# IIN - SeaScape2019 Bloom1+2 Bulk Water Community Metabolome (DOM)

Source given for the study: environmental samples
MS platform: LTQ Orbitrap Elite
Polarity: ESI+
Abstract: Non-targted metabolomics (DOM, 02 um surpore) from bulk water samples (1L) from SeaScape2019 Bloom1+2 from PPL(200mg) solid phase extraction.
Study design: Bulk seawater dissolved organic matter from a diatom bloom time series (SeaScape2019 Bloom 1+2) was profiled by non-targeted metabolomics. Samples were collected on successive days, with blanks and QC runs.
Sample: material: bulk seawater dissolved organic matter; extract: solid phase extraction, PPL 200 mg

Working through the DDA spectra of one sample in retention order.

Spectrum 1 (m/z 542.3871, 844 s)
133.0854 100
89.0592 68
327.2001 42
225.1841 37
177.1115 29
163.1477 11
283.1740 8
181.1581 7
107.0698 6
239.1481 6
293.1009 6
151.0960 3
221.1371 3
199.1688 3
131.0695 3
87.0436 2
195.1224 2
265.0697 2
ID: Ion C26H56NO10+, likely [M+NH4]+ of C26H52O10; structure open. Estimated probability 0.90.
Peaks:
m/z 89.0592 C4H9O2+
m/z 107.0698 C4H11O3+
m/z 133.0854 C6H13O3+
m/z 163.1477 C12H19+
m/z 177.1115 C8H17O4+
m/z 181.1581 C12H21O+
m/z 225.1841 C14H25O2+
m/z 239.1481 C10H23O6+
m/z 283.1740 C12H27O7+
m/z 327.2001 C14H31O8+

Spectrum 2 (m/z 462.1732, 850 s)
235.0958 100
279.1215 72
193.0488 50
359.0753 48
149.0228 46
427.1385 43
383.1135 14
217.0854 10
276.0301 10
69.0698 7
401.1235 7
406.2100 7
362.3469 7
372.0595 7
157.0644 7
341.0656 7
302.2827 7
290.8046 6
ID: Ion C23H28NO9+, likely [M+NH4]+ of C23H24O9; structure open. Estimated probability 0.96.
Peaks:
m/z 69.0698 C5H9+
m/z 149.0228 C8H5O3+
m/z 157.0644 C11H9O+
m/z 193.0488 C10H9O4+
m/z 217.0854 C13H13O3+
m/z 235.0958 C13H15O4+
m/z 279.1215 C15H19O5+
m/z 359.0753 C18H15O8+
m/z 427.1385 C23H23O8+

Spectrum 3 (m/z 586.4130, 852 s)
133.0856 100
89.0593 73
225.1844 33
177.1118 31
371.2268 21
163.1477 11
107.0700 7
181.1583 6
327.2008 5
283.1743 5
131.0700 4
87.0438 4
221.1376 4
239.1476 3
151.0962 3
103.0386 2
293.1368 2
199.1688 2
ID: Ion C28H60NO11+, likely [M+NH4]+ of C28H56O11; structure open. Estimated probability 0.94.
Peaks:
m/z 87.0438 C4H7O2+
m/z 89.0593 C4H9O2+
m/z 107.0700 C4H11O3+
m/z 131.0700 C6H11O3+
m/z 133.0856 C6H13O3+
m/z 163.1477 C12H19+
m/z 177.1118 C8H17O4+
m/z 181.1583 C12H21O+
m/z 225.1844 C14H25O2+
m/z 283.1743 C12H27O7+
m/z 327.2008 C14H31O8+
m/z 371.2268 C16H35O9+

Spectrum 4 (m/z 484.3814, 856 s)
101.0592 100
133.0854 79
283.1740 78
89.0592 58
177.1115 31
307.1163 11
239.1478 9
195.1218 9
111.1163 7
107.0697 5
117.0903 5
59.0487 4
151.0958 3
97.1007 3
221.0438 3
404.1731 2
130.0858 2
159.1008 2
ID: Ion C24H54NO8+, likely [M+NH4]+ of C24H50O8; structure open. Estimated probability 0.94.
Ranked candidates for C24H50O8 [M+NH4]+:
OCCCCCCCCCCCCOCCOCCOCCOCCOCCOCCO: 0.26
CCCCCCCCCCC(O)COCCOCCOCCOCCOCCOCCO: 0.06
other: 0.68
Peaks:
m/z 59.0487 C3H7O+
m/z 89.0592 C4H9O2+
m/z 101.0592 C5H9O2+
m/z 107.0697 C4H11O3+
m/z 111.1163 C8H15+
m/z 117.0903 C6H13O2+
m/z 133.0854 C6H13O3+
m/z 177.1115 C8H17O4+
m/z 195.1218 C8H19O5+
m/z 239.1478 C10H23O6+
m/z 283.1740 C12H27O7+

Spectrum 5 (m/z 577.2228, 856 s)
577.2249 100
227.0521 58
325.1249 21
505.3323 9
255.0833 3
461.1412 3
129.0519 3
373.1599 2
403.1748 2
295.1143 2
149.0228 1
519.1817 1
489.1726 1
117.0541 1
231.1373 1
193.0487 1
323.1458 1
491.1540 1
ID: Ion C27H38NaO12+, likely [M+Na]+ of C27H38O12; structure open. Estimated probability 0.92.
Peaks:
m/z 129.0519 C4H10NaO3+
m/z 227.0521 C8H12NaO6+
m/z 255.0833 C10H16NaO6+
m/z 325.1249 C14H22NaO7+
m/z 373.1599 C19H26NaO6+
m/z 403.1748 C22H27O7+
m/z 461.1412 C21H26NaO10+
m/z 577.2249 C27H38NaO12+ precursor

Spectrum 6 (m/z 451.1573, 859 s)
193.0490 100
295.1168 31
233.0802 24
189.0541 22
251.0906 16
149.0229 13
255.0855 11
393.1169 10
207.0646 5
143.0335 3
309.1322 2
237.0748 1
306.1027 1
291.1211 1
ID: Ion formula probably C22H27O10+. Estimated probability 0.85.
Peaks:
m/z 149.0229 C8H5O3+
m/z 189.0541 C11H9O3+
m/z 193.0490 C10H9O4+
m/z 207.0646 C11H11O4+
m/z 233.0802 C13H13O4+
m/z 251.0906 C13H15O5+
m/z 255.0855 C12H15O6+
m/z 295.1168 C15H19O6+
m/z 393.1169 C19H21O9+

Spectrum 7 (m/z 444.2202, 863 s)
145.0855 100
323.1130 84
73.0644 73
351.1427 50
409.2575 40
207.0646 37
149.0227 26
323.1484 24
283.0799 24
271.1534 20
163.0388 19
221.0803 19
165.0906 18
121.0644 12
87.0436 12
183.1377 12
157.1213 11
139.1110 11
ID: Ion C21H34NO9+, likely [M+NH4]+ of C21H30O9; structure open. Likely class: Benzene and substituted derivatives. Estimated probability 0.92.
Peaks:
m/z 73.0644 C4H9O+
m/z 87.0436 C4H7O2+
m/z 121.0644 C8H9O+
m/z 139.1110 C9H15O+
m/z 145.0855 C7H13O3+
m/z 149.0227 C8H5O3+
m/z 157.1213 C9H17O2+
m/z 163.0388 C9H7O3+
m/z 165.0906 C10H13O2+
m/z 183.1377 C11H19O2+
m/z 207.0646 C11H11O4+
m/z 221.0803 C12H13O4+
m/z 271.1534 C14H23O5+
m/z 283.0799 C13H15O7+
m/z 323.1484 C17H23O6+
m/z 351.1427 C18H23O7+

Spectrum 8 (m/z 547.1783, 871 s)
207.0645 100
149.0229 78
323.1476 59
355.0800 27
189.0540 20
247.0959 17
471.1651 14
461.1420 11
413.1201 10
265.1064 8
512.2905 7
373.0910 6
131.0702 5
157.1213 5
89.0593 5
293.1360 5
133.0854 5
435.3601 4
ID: Ion formula probably C27H31O12+. Estimated probability 0.68.
Peaks:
m/z 89.0593 C4H9O2+
m/z 131.0702 C6H11O3+
m/z 133.0854 C6H13O3+
m/z 149.0229 C8H5O3+
m/z 157.1213 C9H17O2+
m/z 189.0540 C11H9O3+
m/z 207.0645 C11H11O4+
m/z 247.0959 C14H15O4+
m/z 265.1064 C14H17O5+
m/z 323.1476 C17H23O6+
m/z 355.0800 C19H15O7+
m/z 373.0910 C19H17O8+
m/z 413.1201 C22H21O8+
m/z 461.1420 C23H25O10+
m/z 471.1651 C25H27O9+
